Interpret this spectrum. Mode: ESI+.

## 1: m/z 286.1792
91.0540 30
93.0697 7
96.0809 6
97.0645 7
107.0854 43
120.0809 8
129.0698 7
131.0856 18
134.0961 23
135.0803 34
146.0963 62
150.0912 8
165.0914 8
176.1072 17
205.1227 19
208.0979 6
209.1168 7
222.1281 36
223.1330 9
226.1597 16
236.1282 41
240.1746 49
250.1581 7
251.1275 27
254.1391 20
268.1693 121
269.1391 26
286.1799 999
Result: The ion is C18H24NO2+. Confidence 0.96. RT 5.3 min.
Peak formulas, by exact mass: 286.1799 C18H24NO2+ (precursor); 268.1693 C18H22NO+ loss of H2O; 240.1746 C17H22N+ loss of CH2O2; 226.1597 C16H20N+ loss of C2H4O2; 222.1281 C16H16N+ loss of C2H8O2; 205.1227 C13H17O2+ loss of C5H7N; 176.1072 C11H14NO+ loss of C7H10O; 165.0914 C10H13O2+ loss of C8H11N; 150.0912 C9H12NO+ loss of C9H12O; 146.0963 C10H12N+ loss of C8H12O2; 135.0803 C9H11O+ loss of C9H13NO; 134.0961 C9H12N+ loss of C9H12O2; 131.0856 C10H11+ loss of C8H13NO2; 129.0698 C10H9+ loss of C8H15NO2; 120.0809 C8H10N+ loss of C10H14O2; 107.0854 C8H11+ loss of C10H13NO2; 97.0645 C6H9O+ loss of C12H15NO; 96.0809 C6H10N+ loss of C12H14O2; 93.0697 C7H9+ loss of C11H15NO2; 91.0540 C7H7+ loss of C11H17NO2

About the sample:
Source given for the study: environmental samples
Mass spectrometer: Q Exactive
Material: seawater dissolved organic matter
Extract: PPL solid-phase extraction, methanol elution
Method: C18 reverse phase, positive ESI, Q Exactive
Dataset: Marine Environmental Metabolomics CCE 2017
